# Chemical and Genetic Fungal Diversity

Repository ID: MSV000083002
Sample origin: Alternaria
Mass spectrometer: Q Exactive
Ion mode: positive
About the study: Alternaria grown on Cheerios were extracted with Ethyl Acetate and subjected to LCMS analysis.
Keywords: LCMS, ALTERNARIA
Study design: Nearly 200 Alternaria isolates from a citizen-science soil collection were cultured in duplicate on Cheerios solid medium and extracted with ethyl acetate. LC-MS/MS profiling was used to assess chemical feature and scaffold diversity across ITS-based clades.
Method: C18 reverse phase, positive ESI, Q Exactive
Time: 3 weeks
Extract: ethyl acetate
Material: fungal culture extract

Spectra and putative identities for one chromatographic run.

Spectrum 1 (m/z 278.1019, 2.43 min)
67.0534  0.10 = C5H7+ / 81.0689  0.17 = C6H9+ / 95.0854  0.17 = C7H11+ / 140.0340  0.19 = C6H6NO3+ / 203.0699  0.12 = C12H11O3+ loss of C2H5NO2 / 214.0859  0.17 = C13H12NO2+ loss of CH2O2 + H2O / 216.1015  0.78 = C13H14NO2+ loss of CH2O3 / 217.0859  0.28 = C13H13O3+ loss of CH3NO2 / 231.0648  0.30 = C13H11O4+ loss of CH5NO / 232.0957  0.10 = C13H14NO3+ loss of CH2O2 / 233.0800  0.10 = C13H13O4+ loss of CH3NO / 234.1119  0.57 = C13H16NO3+ loss of CO2 / 242.0806  0.54 = C14H12NO3+ loss of 2 H2O / 243.0642  0.29 = C14H11O4+ loss of H2O + NH3 / 259.0596  0.28 / 260.0910  1.00 = C14H14NO4+ loss of H2O / 261.0741  0.12 / 278.1012  0.22 = C14H16NO5+ precursor
Result: Ion formula C14H16NO5+; adduct and structure open. (p = 0.99)

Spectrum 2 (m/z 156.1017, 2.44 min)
55.0544  0.04 = C4H7+ / 57.0337  0.03 / 57.0700  0.04 / 58.0653  0.05 = C3H8N+ loss of C5H6O2 / 69.0698  0.14 = C5H9+ loss of C3H5NO2 / 83.0126  0.08 = C4H3O2+ loss of C4H11N / 83.0853  0.19 = C6H11+ loss of C2H3NO2 / 85.1010  0.05 = C6H13+ loss of C2HNO2 / 86.0962  0.21 = C5H12N+ loss of C3H2O2 / 93.0697  0.04 = C7H9+ loss of CH5NO2 / 97.0282  0.09 = C5H5O2+ loss of C3H9N / 97.0646  0.05 = C6H9O+ loss of C2H5NO / 100.0391  0.08 = C4H6NO2+ loss of C4H8 / 111.0802  0.10 = C7H11O+ loss of CH3NO / 128.1067  1.00 = C7H14NO+ loss of CO / 129.1102  0.05 / 139.0751  0.07 = C8H11O2+ loss of NH3 / 156.1015  0.89 = C8H14NO2+ precursor
Result: Likely formula C8H13NO2 ([M+H]+, ion C8H14NO2+). (p = 0.96).
Structure candidates for C8H13NO2 [M+H]+, most likely first: Bemegride, CCC1(C)CC(=O)NC(=O)C1: 0.09 | 3-hydroxy-2-(2-methylpropyl)-1,2-dihydropyrrol-5-one, CC(C)CC1NC(=O)C=C1O: 0.09 | 3-butan-2-ylpyrrolidine-2,5-dione, CCC(C)C1CC(=O)NC1=O: 0.09 | not listed: 0.73

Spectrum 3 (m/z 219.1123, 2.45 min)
84.0443  0.09 = C4H6NO+ / 86.0962  0.40 / 87.0439  0.04 = C4H7O2+ / 87.0996  0.04 / 132.0807  0.07 = C9H10N+ loss of C3H5NO2 / 132.1016  0.15 / 139.0725  0.09 / 143.0700  0.13 / 151.0724  0.10 / 159.0914  0.63 = C10H11N2+ loss of C2H4O2 / 160.0753  1.00 = C10H10NO+ loss of C2H5NO / 161.0794  0.04 / 172.1328  0.20 / 173.0956  0.03 / 173.1364  0.04 / 177.1020  0.38 = C10H13N2O+ loss of C2H2O / 201.1022  0.28 = C12H13N2O+ loss of H2O / 219.1146  0.19 = C12H15N2O2+ precursor
Result: Likely formula C12H14N2O2 ([M+H]+, ion C12H15N2O2+). Likely class: Indoles and derivatives. (p = 0.83)

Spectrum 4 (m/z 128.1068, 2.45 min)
55.0180  0.05 = C3H3O+ loss of C4H11N / 55.0545  0.17 = C4H7+ loss of C3H7NO / 57.0701  0.05 = C4H9+ loss of C3H5NO / 60.0444  0.04 = C2H6NO+ loss of C5H8 / 69.0698  0.48 = C5H9+ loss of C2H5NO / 81.0697  0.07 = C6H9+ loss of CH5NO / 82.0650  0.11 = C5H8N+ loss of C2H6O / 83.0489  0.07 = C5H7O+ loss of C2H7N / 83.0853  0.28 = C6H11+ loss of CH3NO / 85.0283  0.07 / 85.0508  0.04 / 86.0962  0.73 = C5H12N+ loss of C2H2O / 87.0995  0.03 / 109.0646  0.03 / 110.0598  0.04 / 111.0436  0.05 / 111.0801  0.08 = C7H11O+ loss of NH3 / 128.1067  1.00 = C7H14NO+ precursor
Result: Ion formula C7H14NO+; adduct and structure open. (p = 1.00).
Structure candidates, most likely first: 3-Amino-5-methylhexanoic acid, CC(C)CC(N)CC(=O)O as [M+H-H2O]+: 0.24 | 4-butylazetidin-2-one, CCCCC1CC(=O)N1 as [M+H]+: 0.05 | 3-Amino-4-methylhexanoic acid, CCC(C)C(N)CC(=O)O as [M+H-H2O]+: 0.04 | 4-(2-methylpropyl)azetidin-2-one, CC(C)CC1CC(=O)N1 as [M+H]+: 0.03 | not listed: 0.64

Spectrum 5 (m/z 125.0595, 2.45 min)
55.0544  0.10 = C4H7+ loss of C3H2O2 / 65.0387  0.12 = C5H5+ loss of C2H4O2 / 67.0542  0.16 = C5H7+ loss of C2H2O2 / 69.0335  0.29 = C4H5O+ loss of C3H4O / 69.0698  0.11 = C5H9+ loss of C2O2 / 79.0177  0.76 = C5H3O+ loss of C2H6O / 79.0541  0.31 = C6H7+ loss of CH2O2 / 81.0697  0.15 = C6H9+ loss of CO2 / 82.0411  0.22 / 83.0490  0.24 = C5H7O+ loss of C2H2O / 84.9595  0.36 / 96.0442  0.12 / 96.0523  0.11 / 97.0283  0.73 = C5H5O2+ loss of C2H4 / 97.0646  0.85 = C6H9O+ loss of CO / 102.9701  0.11 / 111.0440  0.13 = C6H7O2+ loss of CH2 / 125.0595  1.00 = C7H9O2+ precursor
Result: Ion formula C7H9O2+; adduct and structure open. (p = 1.00)

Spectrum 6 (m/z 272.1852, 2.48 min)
58.0653  0.96 = C3H8N+ / 81.0697  0.08 = C6H9+ / 84.0806  0.06 = C5H10N+ / 95.0854  0.02 / 101.0343  0.03 / 115.0387  0.06 = C5H7O3+ / 123.1165  0.26 = C9H15+ / 140.1431  0.09 = C9H18N+ / 165.0883  0.02 / 169.0967  0.04 / 272.1850  1.00 = C14H26NO4+ precursor
Result: Likely formula C14H25NO4 ([M+H]+, ion C14H26NO4+). Likely class: Fatty Acyls. (p = 0.97).
Structure candidates for C14H25NO4 [M+H]+, most likely first: COC(=O)CCC(=O)OC1CC(C)(C)NC(C)(C)C1: 0.25 | CC1(C)CC(OC(=O)CCCC(=O)O)CC(C)(C)N1: 0.23 | CC(CC(=O)OC1CC(C)(C)NC(C)(C)C1)C(=O)O: 0.04 | not listed: 0.48

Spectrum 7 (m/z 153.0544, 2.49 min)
65.0386  0.10 = C5H5+ loss of C3H4O3 / 67.0542  0.15 = C5H7+ loss of C3H2O3 / 69.0335  0.05 = C4H5O+ loss of C4H4O2 / 79.0541  0.09 = C6H7+ loss of C2H2O3 / 82.0411  0.06 / 83.0490  0.09 = C5H7O+ loss of C3H2O2 / 93.0333  0.17 = C6H5O+ loss of C2H4O2 / 93.0697  0.07 / 97.0646  0.39 = C6H9O+ loss of C2O2 / 107.0853  0.15 / 110.0598  0.20 / 111.0438  1.00 = C6H7O2+ loss of C2H2O / 111.0800  0.06 / 121.0281  0.05 = C7H5O2+ loss of CH4O / 125.0595  1.00 = C7H9O2+ loss of CO / 135.0439  0.06 = C8H7O2+ loss of H2O / 135.0802  0.09 / 153.0543  0.34 = C8H9O3+ precursor
Result: Ion formula C8H9O3+; adduct and structure open. (p = 1.00)

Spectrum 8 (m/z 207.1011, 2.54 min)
84.9595  0.33 / 102.9700  0.09 / 107.0489  0.07 = C7H7O+ / 120.0805  0.07 / 120.9806  0.05 / 124.0731  0.05 / 125.9859  0.07 / 133.0645  0.30 = C9H9O+ loss of C3H6O2 / 135.0438  1.00 = C8H7O2+ loss of C4H8O / 143.0853  0.06 = C11H11+ loss of CH2O2 + H2O / 143.9966  0.22 / 145.0645  0.05 = C10H9O+ loss of C2H6O2 / 147.0801  0.10 = C10H11O+ loss of C2H4O2 / 148.0750  0.07 / 161.0956  0.14 = C11H13O+ loss of CH2O2 / 171.0800  0.11 = C12H11O+ loss of 2 H2O / 189.0905  0.10 = C12H13O2+ loss of H2O / 207.0987  0.24
Result: Ion formula C12H15O3+; adduct and structure open. (p = 0.99)

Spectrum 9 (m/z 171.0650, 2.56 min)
69.0698  0.09 = C5H9+ / 72.0443  0.22 / 83.0853  0.10 = C6H11+ loss of C2O4 / 85.0282  0.10 = C4H5O2+ loss of C4H6O2 / 89.0707  0.39 / 97.0646  0.18 = C6H9O+ loss of C2H2O3 / 107.0854  0.09 / 111.0438  0.19 = C6H7O2+ loss of C2H4O2 / 111.0802  0.10 / 112.0519  0.09 / 125.0594  1.00 = C7H9O2+ loss of CH2O2 / 125.0957  0.10 / 130.9662  0.12 / 148.0182  0.17 / 148.9766  0.34 / 153.0543  0.22 = C8H9O3+ loss of H2O / 153.0906  0.09 / 171.0648  0.32 = C8H11O4+ precursor
Result: Likely formula C8H10O4 ([M+H]+, ion C8H11O4+). (p = 0.99).
Structure candidates for C8H10O4 [M+H]+, most likely first: Penicillic acid, C=C(C)C(=O)C(=CC(=O)O)OC: 0.15 | 5-hydroxy-4-methoxy-5-prop-1-en-2-ylfuran-2-one, C=C(C)C1(O)OC(=O)C=C1OC: 0.06 | not listed: 0.79

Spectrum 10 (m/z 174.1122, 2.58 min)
67.0543  0.05 / 83.0854  0.02 / 86.0962  1.00 = C5H12N+ loss of C3H4O3 / 87.0995  0.03 / 109.1010  0.06 / 128.1068  0.35 = C7H14NO+ loss of CH2O2 / 132.1017  0.32 = C6H14NO2+ loss of C2H2O / 146.0596  0.05 / 147.0801  0.02 / 156.1016  0.09 = C8H14NO2+ loss of H2O / 160.0515  0.02
Result: Neutral formula C8H15NO3 ([M+H]+); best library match N-acetyl-l-leucine, SMILES CC(=O)NC(CC(C)C)C(=O)O. The isomer N-Acetyl-D-allo-isoleucine (CCC(C)C(N=C(C)O)C(=O)O) fits about as well. (Organic acids and derivatives / Carboxylic acids and derivatives)

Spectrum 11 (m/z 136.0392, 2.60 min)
53.0388  0.05 = C4H5+ loss of C3HNO2 / 67.0543  0.02 / 79.0541  0.07 / 80.0493  0.02 = C5H6N+ loss of C2O2 / 81.0334  0.04 = C5H5O+ loss of C2HNO / 81.0697  0.04 / 91.0541  0.06 / 93.0698  0.03 / 95.0489  0.02 / 95.0854  0.02 / 107.0490  0.05 / 107.0853  0.02 / 108.0443  0.15 = C6H6NO+ loss of CO / 109.0282  0.28 = C6H5O2+ loss of HCN / 109.0646  0.04 / 119.0490  0.03 / 127.0387  0.21 / 136.0390  1.00 = C7H6NO2+ precursor
Result: Ion formula C7H6NO2+; adduct and structure open. (p = 0.98)

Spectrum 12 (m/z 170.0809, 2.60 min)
79.0541  0.11 = C6H7+ loss of C2H5NO3 / 81.0697  0.09 = C6H9+ loss of C2H3NO3 / 83.0490  0.08 = C5H7O+ loss of C3H5NO2 / 89.0708  0.14 / 97.0646  0.11 = C6H9O+ loss of C2H3NO2 / 109.0283  0.14 = C6H5O2+ loss of C2H7NO / 109.0646  0.10 = C7H9O+ loss of CH3NO2 / 111.0438  0.20 = C6H7O2+ loss of C2H5NO / 123.0438  0.16 = C7H7O2+ loss of CH5NO / 123.0802  0.09 / 125.0595  0.66 = C7H9O2+ loss of CH3NO / 128.9505  0.09 / 143.0701  0.26 = C7H11O3+ loss of HCN / 146.9610  0.11 / 148.0181  0.10 / 152.0700  0.15 = C8H10NO2+ loss of H2O / 153.0543  0.56 = C8H9O3+ loss of NH3 / 170.0806  1.00 = C8H12NO3+ precursor
Result: Ion formula C8H12NO3+; adduct and structure open. (p = 0.97)

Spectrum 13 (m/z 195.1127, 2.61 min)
113.9634  0.03 / 123.0914  0.22 = C7H11N2+ loss of C3H4O2 / 135.0439  0.02 / 136.0391  0.03 / 149.1070  0.91 = C9H13N2+ loss of CH2O2 / 150.1106  0.04 / 165.0880  0.08 / 177.0545  0.02 / 177.1019  0.54 = C10H13N2O+ loss of H2O / 178.0858  0.04 = C10H12NO2+ loss of NH3 / 178.1051  0.03 / 195.1125  1.00 = C10H15N2O2+ precursor
Result: Ion formula C10H15N2O2+; adduct and structure open. (p = 0.99).
Structure candidates for C10H14N2O2 [M+H]+, most likely first: 3-ethyl-4-(1H-imidazol-5-ylmethyl)oxolan-2-one, CCC1C(=O)OCC1Cc1cnc[nH]1: 0.11 | Laccarin, CC(O)=C1C(O)=NC2C1=NCCC2C: 0.07 | 3-(4,5,6,7-tetrahydro-1H-benzimidazol-2-yl)propanoic acid, O=C(O)CCc1nc2c([nH]1)CCCC2: 0.04 | not listed: 0.78

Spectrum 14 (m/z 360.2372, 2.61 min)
57.0700  0.03 / 62.0602  0.04 / 81.0697  0.10 = C6H9+ / 84.0806  0.06 = C5H10N+ / 88.0754  0.04 = C4H10NO+ / 102.0912  0.24 = C5H12NO+ / 106.0861  0.14 = C4H12NO2+ / 115.0388  0.08 = C5H7O3+ / 123.1166  0.32 = C9H15+ / 146.1173  0.98 = C7H16NO2+ / 147.1209  0.04 / 159.0650  0.12 = C7H11O4+ / 172.1330  0.05 = C9H18NO2+ / 220.1176  0.21 = C9H18NO5+ / 260.1488  0.36 = C12H22NO5+ / 261.1525  0.03 / 320.0205  0.03 / 360.2371  1.00 = C18H34NO6+ precursor
Result: Likely formula C18H33NO6 ([M+H]+, ion C18H34NO6+). (p = 0.96).
Structure candidates for C18H33NO6 [M+H]+, most likely first: COC(=O)CCC(=O)OC1CC(C)(C)N(OCC(C)(C)O)C(C)(C)C1: 0.04 | CC(C)(O)CON1C(C)(C)CC(OC(=O)CCCC(=O)O)CC1(C)C: 0.03 | CC1(C)CC(O)CC(C)(C)N1CCOCCOC(=O)CCCC(=O)O (in silico): 0.03 | not listed: 0.90

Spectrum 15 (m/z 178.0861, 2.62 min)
58.0653  0.10 = C3H8N+ / 91.0540  0.08 = C7H7+ loss of C3H5NO2 / 95.0489  0.05 = C6H7O+ loss of C4H5NO / 105.0697  0.07 = C8H9+ loss of C2H3NO2 / 119.0489  0.28 = C8H7O+ loss of C2H5NO / 132.0805  0.04 = C9H10N+ loss of CH2O2 / 133.0647  0.11 = C9H9O+ loss of CH3NO / 133.1009  0.04 / 135.0438  0.06 = C8H7O2+ loss of C2H5N / 136.0754  0.05 = C8H10NO+ loss of C2H2O / 137.0595  0.04 = C8H9O2+ loss of C2H3N / 149.1069  0.10 / 150.0911  0.11 = C9H12NO+ loss of CO / 151.0751  0.05 = C9H11O2+ loss of HCN / 160.0387  0.05 / 160.0753  0.44 = C10H10NO+ loss of H2O / 161.0594  0.16 = C10H9O2+ loss of NH3 / 178.0859  1.00 = C10H12NO2+ precursor
Result: Ion formula C10H12NO2+; adduct and structure open. (p = 1.00)

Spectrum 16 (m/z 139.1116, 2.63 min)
56.9650  0.09 / 69.0335  0.05 = C4H5O+ loss of C5H10 / 79.0541  0.10 = C6H7+ loss of C3H8O / 81.0698  1.00 = C6H9+ loss of C3H6O / 82.0731  0.06 / 83.0490  0.08 = C5H7O+ loss of C4H8 / 93.0698  0.22 = C7H9+ loss of C2H6O / 95.0491  0.03 / 95.0853  0.05 = C7H11+ loss of C2H4O / 97.0646  0.11 = C6H9O+ loss of C3H6 / 111.0439  0.06 / 111.0803  0.06 = C7H11O+ loss of C2H4 / 116.9647  0.04 / 121.0283  0.09 / 121.0473  0.04 / 121.0644  0.04 / 121.1010  0.22 = C9H13+ loss of H2O / 139.1116  0.72 = C9H15O+ precursor
Result: Ion formula C9H15O+; adduct and structure open. (p = 1.00)

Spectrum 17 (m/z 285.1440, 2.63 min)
60.0445  0.27 = C2H6NO+ / 88.0391  0.51 = C3H6NO2+ / 130.0497  0.17 = C5H8NO3+ / 150.0544  0.04 = C8H8NO2+ / 153.0905  0.06 = C9H13O2+ / 156.1017  0.08 = C8H14NO2+ / 180.1015  0.04 = C10H14NO2+ / 181.0859  0.05 = C10H13O3+ / 194.1177  0.04 = C11H16NO2+ loss of C2H5NO3 / 198.1121  0.73 = C10H16NO3+ loss of C3H5NO2 / 199.1156  0.04 / 239.1383  0.15 = C12H19N2O3+ loss of CH2O2 / 240.1222  0.18 = C12H18NO4+ loss of CH3NO / 245.0779  0.17 / 257.1491  0.04 = C12H21N2O4+ loss of CO / 262.0861  0.03 / 268.1178  0.04 = C13H18NO5+ loss of NH3 / 285.1440  1.00 = C13H21N2O5+ precursor
Result: Ion formula C13H21N2O5+; adduct and structure open. Likely class: Carboxylic acids and derivatives. (p = 0.99)

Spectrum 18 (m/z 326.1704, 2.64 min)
84.0442  1.00 = C4H6NO+ / 86.0962  0.09 = C5H12N+ / 101.0708  0.61 = C4H9N2O+ / 130.0497  0.30 = C5H8NO3+ / 152.1069  0.15 = C9H14NO+ / 156.1017  0.12 = C8H14NO2+ / 162.0910  0.12 = C10H12NO+ / 171.0760  0.10 = C7H11N2O3+ / 180.1015  0.21 = C10H14NO2+ / 196.0601  0.34 = C9H10NO4+ / 197.1281  0.96 = C10H17N2O2+ / 198.1123  0.76 = C10H16NO3+ / 235.1435  0.12 = C13H19N2O2+ loss of C2H5NO3 / 263.1385  0.13 = C14H19N2O3+ loss of CH5NO2 / 281.1490  0.15 = C14H21N2O4+ loss of CH3NO / 291.1333  0.23 = C15H19N2O4+ loss of H2O + NH3 / 309.1433  0.39 = C15H21N2O5+ loss of NH3 / 326.1704  0.70 = C15H24N3O5+ precursor
Result: Ion formula C15H24N3O5+; adduct and structure open. Likely class: Carboxylic acids and derivatives. (p = 0.97)

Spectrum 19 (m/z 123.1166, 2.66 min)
53.0389  0.02 / 55.0545  0.04 / 57.0701  0.03 / 67.0542  0.37 = C5H7+ loss of C4H8 / 79.0541  0.09 = C6H7+ loss of C3H8 / 80.0493  0.06 / 81.0697  1.00 = C6H9+ loss of C3H6 / 82.0730  0.04 / 95.0490  0.70 / 95.0853  0.10 = C7H11+ loss of C2H4 / 96.0442  0.06 / 96.0522  0.04 / 123.1166  0.29 = C9H15+ precursor
Result: Ion formula C9H15+; adduct and structure open. (p = 0.98)

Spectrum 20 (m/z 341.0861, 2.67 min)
193.0491  0.27 = C10H9O4+ / 204.0779  0.20 = C12H12O3+• / 205.0491  0.31 = C11H9O4+ / 205.0854  0.24 = C12H13O3+ / 215.0701  0.23 = C13H11O3+ / 217.0855  0.53 = C13H13O3+ / 221.0439  0.52 = C11H9O5+ / 233.0804  0.55 = C13H13O4+ / 241.0740  0.57 / 249.0389  1.00 = C12H9O6+ loss of C3H8O3 / 259.0594  0.17 = C14H11O5+ loss of CH6O4 / 259.0851  0.27 / 261.0749  0.20 = C14H13O5+ loss of CH4O4 / 277.0696  0.20 = C14H13O6+ loss of CH2O2 + H2O / 279.0858  0.27 = C14H15O6+ loss of CH2O3 / 295.0802  0.14 = C14H15O7+ loss of CH2O2 / 301.0950  0.52 / 319.1056  0.37
Result: Likely formula C15H16O9 ([M+H]+, ion C15H17O9+). (p = 0.95)

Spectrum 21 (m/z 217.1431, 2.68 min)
67.0542  0.13 = C5H7+ / 79.0541  0.18 = C6H7+ / 81.0698  0.44 = C6H9+ / 93.0697  0.19 = C7H9+ / 95.0854  0.09 = C7H11+ / 97.0646  0.06 = C6H9O+ / 107.0854  0.06 = C8H11+ / 121.1010  1.00 = C9H13+ loss of C2H8O4 / 123.1166  0.18 = C9H15+ loss of C2H6O4 / 125.0596  0.13 / 131.0853  0.06 = C10H11+ loss of CH10O4 / 139.1115  0.12 = C9H15O+ loss of C2H6O3 / 141.0656  0.09 / 149.0958  0.25 = C10H13O+ loss of CH8O3 / 167.1063  0.60 = C10H15O2+ loss of CH6O2 / 176.9716  0.09 / 181.1217  0.06 = C11H17O2+ loss of 2 H2O / 185.1170  0.71 = C10H17O3+ loss of CH4O
Result: Likely formula C11H20O4 ([M+H]+, ion C11H21O4+). (p = 0.98)

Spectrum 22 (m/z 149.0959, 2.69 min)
55.0180  0.06 = C3H3O+ loss of C7H10 / 67.0542  0.03 = C5H7+ loss of C5H6O / 79.0541  0.29 = C6H7+ loss of C4H6O / 81.0698  0.07 = C6H9+ loss of C4H4O / 91.0540  0.12 = C7H7+ loss of C3H6O / 93.0697  0.60 = C7H9+ loss of C3H4O / 103.0541  0.08 = C8H7+ loss of C2H6O / 105.0335  0.06 = C7H5O+ loss of C3H8 / 105.0698  0.10 = C8H9+ loss of C2H4O / 107.0490  0.12 = C7H7O+ loss of C3H6 / 107.0853  0.25 = C8H11+ loss of C2H2O / 121.0282  0.07 / 121.0646  0.19 = C8H9O+ loss of C2H4 / 121.1009  0.24 = C9H13+ loss of CO / 122.0600  0.04 / 131.0492  0.09 / 131.0853  0.20 = C10H11+ loss of H2O / 149.0958  1.00 = C10H13O+ precursor
Result: Ion formula C10H13O+; adduct and structure open. (p = 1.00)

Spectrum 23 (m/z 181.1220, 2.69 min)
56.9650  0.04 / 79.0541  0.33 = C6H7+ / 81.0697  0.04 = C6H9+ / 93.0697  0.31 = C7H9+ loss of C4H8O2 / 95.0489  0.04 = C6H7O+ loss of C5H10O / 98.0599  0.06 / 107.0853  0.05 = C8H11+ loss of C3H6O2 / 121.0644  0.05 = C8H9O+ loss of C3H8O / 121.1009  1.00 = C9H13+ loss of C2H4O2 / 122.1042  0.06 / 135.0800  0.06 = C9H11O+ loss of C2H6O / 139.0388  0.04 / 139.0751  0.06 = C8H11O2+ loss of C3H6 / 149.0958  0.26 = C10H13O+ loss of CH4O / 151.0724  0.04 / 153.1016  0.03 / 163.0744  0.08 / 181.1212  0.17 = C11H17O2+ precursor
Result: Ion formula C11H17O2+; adduct and structure open. (p = 1.00)

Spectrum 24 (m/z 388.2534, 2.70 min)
87.0439  0.05 = C4H7O2+ / 89.0595  1.00 = C4H9O2+ / 90.0628  0.02 / 107.0703  0.03 / 133.0857  0.55 = C6H13O3+ / 134.0887  0.02 / 177.1118  0.15 = C8H17O4+ / 221.1378  0.02 / 283.1751  0.03 / 327.1997  0.02 / 371.2267  0.19 = C16H35O9+ loss of NH3 / 372.2304  0.02
Result: Octaethylene glycol, OCCOCCOCCOCCOCCOCCOCCOCCO; C16H34O9, [M+NH4]+. No standard was run. Likely class: Organooxygen compounds. (p = 0.90).
Structure candidates for C16H34O9 [M+NH4]+, most likely first: Octaethylene glycol, OCCOCCOCCOCCOCCOCCOCCOCCO: 0.90 | not listed: 0.10

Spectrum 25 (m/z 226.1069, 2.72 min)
55.0544  0.08 = C4H7+ / 80.0493  0.13 = C5H6N+ / 83.0489  0.06 = C5H7O+ / 85.0646  0.04 = C5H9O+ / 101.0595  0.26 = C5H9O2+ / 108.0441  0.34 = C6H6NO+ / 120.0805  0.10 = C8H10N+ / 122.0598  0.11 = C7H8NO+ / 148.0753  0.06 = C9H10NO+ loss of C2H6O3 / 150.0910  0.21 = C9H12NO+ loss of C2H4O3 / 162.0909  0.10 = C10H12NO+ loss of CH2O2 + H2O / 165.0887  0.03 / 180.1015  1.00 = C10H14NO2+ loss of CH2O2 / 181.1050  0.05 / 191.1061  0.03 / 208.0964  0.48 = C11H14NO3+ loss of H2O / 209.0992  0.03 / 209.1169  0.03
Result: Likely formula C11H15NO4 ([M+H]+, ion C11H16NO4+). (p = 1.00).
Structure candidates for C11H15NO4 [M+H]+, most likely first: 5-[2-formyl-5-(hydroxymethyl)pyrrol-1-yl]pentanoic acid, O=Cc1ccc(CO)n1CCCCC(=O)O (in silico): 0.11 | not listed: 0.89

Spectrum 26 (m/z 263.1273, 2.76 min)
81.0697  0.20 = C6H9+ / 95.0489  0.07 = C6H7O+ / 95.0853  0.08 = C7H11+ / 123.0438  0.13 = C7H7O2+ / 123.0802  0.64 = C8H11O+ / 124.0391  0.08 / 135.0802  0.05 = C9H11O+ / 141.0544  0.14 = C7H9O3+ / 157.1009  0.10 = C12H13+ / 175.1114  0.16 = C12H15O+ loss of C3H4O3 / 185.0958  0.24 = C13H13O+ loss of C2H6O3 / 203.1063  0.56 = C13H15O2+ loss of C2H4O2 / 217.1216  0.07 = C14H17O2+ loss of CH2O2 / 221.1167  1.00 = C13H17O3+ loss of C2H2O / 222.1202  0.07 / 245.1168  0.07 = C15H17O3+ loss of H2O / 245.2258  0.06 / 263.1272  0.42 = C15H19O4+ precursor
Result: Ion formula C15H19O4+; adduct and structure open. (p = 0.99)

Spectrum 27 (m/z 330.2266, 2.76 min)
72.0807  0.02 / 76.0756  0.10 = C3H10NO+ / 81.0698  0.07 = C6H9+ / 84.0807  0.04 = C5H10N+ / 115.0388  0.05 = C5H7O3+ / 116.1068  1.00 = C6H14NO+ / 117.1102  0.03 / 123.1166  0.27 = C9H15+ / 142.1224  0.04 = C8H16NO+ / 330.2267  0.45 = C17H32NO5+ precursor
Result: Likely formula C17H31NO5 ([M+H]+, ion C17H32NO5+). Likely class: Fatty Acyls. (p = 0.97).
Structure candidates for C17H31NO5 [M+H]+, most likely first: COCCN1C(C)(C)CC(OC(=O)CCCC(=O)O)CC1(C)C (in silico): 0.09 | COCCN1C(C)(C)CC(OC(=O)CCC(=O)OC)CC1(C)C (in silico): 0.06 | not listed: 0.85

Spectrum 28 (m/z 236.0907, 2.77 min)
114.0548  0.04 = C5H8NO2+ / 146.0961  0.08 = C10H12N+ loss of C2H2O4 / 148.0755  0.06 = C9H10NO+ loss of C3H4O3 / 153.0655  0.06 / 161.0956  0.04 = C11H13O+ loss of CHNO3 / 165.0654  0.03 / 175.0747  0.04 = C11H11O2+ loss of CH3NO2 / 177.0179  0.04 = C9H5O4+ loss of C3H9N / 189.0905  0.09 / 191.0338  0.04 = C10H7O4+ loss of C2H7N / 191.0683  0.07 / 192.0651  0.11 = C10H10NO3+ loss of C2H4O / 192.1015  0.13 = C11H14NO2+ loss of CO2 / 217.0849  0.13 / 218.0806  0.76 = C12H12NO3+ loss of H2O / 219.0644  0.12 = C12H11O4+ loss of NH3 / 219.0840  0.04 / 236.0910  1.00 = C12H14NO4+ precursor
Result: Ion formula C12H14NO4+; adduct and structure open. (p = 0.98)

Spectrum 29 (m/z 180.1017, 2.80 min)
55.0545  0.08 = C4H7+ / 56.9650  0.07 / 79.0541  0.07 = C6H7+ / 80.0493  0.30 = C5H6N+ / 83.0490  0.06 = C5H7O+ loss of C5H7NO / 93.0698  0.09 = C7H9+ loss of C3H5NO2 / 95.0490  0.04 = C6H7O+ loss of C4H7NO / 101.0596  0.15 = C5H9O2+ loss of C5H5N / 107.0854  0.04 = C8H11+ loss of C2H3NO2 / 120.0442  0.06 = C7H6NO+ loss of C3H8O / 121.0645  0.06 = C8H9O+ loss of C2H5NO / 121.1010  0.18 = C9H13+ loss of CHNO2 / 135.0804  0.06 = C9H11O+ loss of CH3NO / 149.0959  0.05 / 150.0911  0.23 = C9H12NO+ loss of CH2O / 152.1067  0.06 = C9H14NO+ loss of CO / 163.0749  0.07 = C10H11O2+ loss of NH3 / 180.1016  1.00 = C10H14NO2+ precursor
Result: Ion formula C10H14NO2+; adduct and structure open. (p = 0.99)
